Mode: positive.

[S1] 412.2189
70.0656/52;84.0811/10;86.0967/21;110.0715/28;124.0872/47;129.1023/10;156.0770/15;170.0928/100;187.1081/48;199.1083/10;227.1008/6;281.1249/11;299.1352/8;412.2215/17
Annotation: Likely formula C18H29N5O6 ([M+H]+, ion C18H30N5O6+). Likely class: Polypeptides. Confidence 0.98. tR 19 s.
Fragment ions: m/z 412.2215 C18H30N5O6+ precursor; m/z 299.1352 C12H19N4O5+; m/z 281.1249 C12H17N4O4+; m/z 199.1083 C9H15N2O3+; m/z 187.1081 C8H15N2O3+; m/z 170.0928 C7H12N3O2+; m/z 156.0770 C6H10N3O2+; m/z 124.0872 C6H10N3+; m/z 110.0715 C5H8N3+; m/z 86.0967 C5H12N+; m/z 84.0811 C5H10N+; m/z 70.0656 C4H8N+
Candidates for C18H29N5O6 [M+H]+, with the chance of each: CCC(C)C(N)C(=O)NC(CCC(=O)O)C(=O)NC(Cc1cn(C)cn1)C(=O)O (in silico): 0.08; CC(C)CC(N)C(=O)NC(CCC(=O)O)C(=O)NC(Cc1cn(C)cn1)C(=O)O (in silico): 0.06; something else: 0.86

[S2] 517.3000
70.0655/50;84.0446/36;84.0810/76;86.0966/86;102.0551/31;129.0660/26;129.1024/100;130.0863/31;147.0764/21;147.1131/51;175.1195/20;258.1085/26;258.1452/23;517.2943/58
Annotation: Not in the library, but it fragments like glutaminylleucyllysine (CC(C)CC(NC(=O)C(N)CCC(N)=O)C(=O)NC(CCCCN)C(=O)O) offset by +129.0426 = +C5H7NO3. (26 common, 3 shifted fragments) Ion C22H41N6O8+, neutral C22H40N6O8. Most simply a glutamyl residue added, position undetermined. The formula is firmer than the structure. tR 19 s.
Fragment ions: m/z 517.2943 C22H41N6O8+ precursor; m/z 258.1452 C11H20N3O4+; m/z 258.1085 C10H16N3O5+; m/z 175.1195 C6H15N4O2+; m/z 147.1131 C6H15N2O2+; m/z 147.0764 C5H11N2O3+; m/z 130.0863 C6H12NO2+; m/z 129.0660 C5H9N2O2+; m/z 102.0551 C4H8NO2+; m/z 86.0966 C5H12N+; m/z 84.0810 C5H10N+; m/z 84.0446 C4H6NO+; m/z 70.0655 C4H8N+

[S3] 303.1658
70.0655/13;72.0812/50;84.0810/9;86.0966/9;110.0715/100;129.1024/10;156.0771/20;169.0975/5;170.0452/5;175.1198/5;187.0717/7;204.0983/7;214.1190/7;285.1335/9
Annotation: Likely formula C12H22N4O5 ([M+H]+, ion C12H23N4O5+). Confidence 0.75. tR 21 s.
Fragment ions: m/z 214.1190 C9H16N3O3+; m/z 204.0983 C7H14N3O4+; m/z 187.0717 C7H11N2O4+; m/z 175.1198 C6H15N4O2+; m/z 170.0452 C7H8NO4+; m/z 169.0975 C8H13N2O2+; m/z 156.0771 C6H10N3O2+; m/z 110.0715 C5H8N3+; m/z 86.0966 C5H12N+; m/z 84.0810 C5H10N+; m/z 72.0812 C4H10N+; m/z 70.0655 C4H8N+
Candidates for C12H22N4O5 [M+H]+, with the chance of each: Val-Ala-Asn, CC(NC(=O)C(N)C(C)C)C(=O)NC(CC(N)=O)C(=O)O: 0.23; something else: 0.77

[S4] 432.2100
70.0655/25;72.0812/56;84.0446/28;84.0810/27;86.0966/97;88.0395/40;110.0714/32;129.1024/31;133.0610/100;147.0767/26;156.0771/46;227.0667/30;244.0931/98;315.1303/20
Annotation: Likely formula C17H29N5O8 ([M+H]+, ion C17H30N5O8+). Likely class: Carboxylic acids and derivatives. Confidence 0.91. tR 26 s.
Fragment ions: m/z 315.1303 C12H19N4O6+; m/z 244.0931 C9H14N3O5+; m/z 227.0667 C9H11N2O5+; m/z 156.0771 C6H10N3O2+; m/z 147.0767 C5H11N2O3+; m/z 133.0610 C4H9N2O3+; m/z 110.0714 C5H8N3+; m/z 88.0395 C3H6NO2+; m/z 86.0966 C5H12N+; m/z 84.0810 C5H10N+; m/z 84.0446 C4H6NO+; m/z 72.0812 C4H10N+; m/z 70.0655 C4H8N+
Candidates for C17H29N5O8 [M+H]+, with the chance of each: CC(NC(=O)C(CCC(N)=O)NC(=O)C(N)CC(=O)O)C(=O)NC(C(=O)O)C(C)C (in silico): 0.15; something else: 0.85

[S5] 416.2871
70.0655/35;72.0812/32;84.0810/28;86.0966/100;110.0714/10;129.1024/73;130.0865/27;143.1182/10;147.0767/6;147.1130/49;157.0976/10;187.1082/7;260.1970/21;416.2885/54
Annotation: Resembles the [M+H]+ spectrum of leucylvalyllysine (CC(C)CC(N)C(=O)NC(C(=O)NC(CCCCN)C(=O)O)C(C)C, m/z 359.2653); the precursor differs by +C2H3NO. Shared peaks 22, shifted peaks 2. Ion C19H38N5O5+, neutral C19H37N5O5. Treat the relationship as a lead only. tR 27 s.
Fragment ions: m/z 416.2885 C19H38N5O5+ precursor; m/z 260.1970 C12H26N3O3+; m/z 187.1082 C8H15N2O3+; m/z 147.1130 C6H15N2O2+; m/z 147.0767 C5H11N2O3+; m/z 143.1182 C7H15N2O+; m/z 130.0865 C6H12NO2+; m/z 110.0714 C5H8N3+; m/z 86.0966 C5H12N+; m/z 84.0810 C5H10N+; m/z 72.0812 C4H10N+; m/z 70.0655 C4H8N+

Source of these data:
Organism or sample type: Mus musculus
Instrument: Q Exactive
Preparation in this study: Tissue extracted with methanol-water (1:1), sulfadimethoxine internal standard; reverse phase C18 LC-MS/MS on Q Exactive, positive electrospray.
Extract: methanol-water (1:1)
Method: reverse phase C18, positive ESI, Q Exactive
Dataset: ABX 3D Mouse Plates 1-16
Keywords: 3DMouse
Accession: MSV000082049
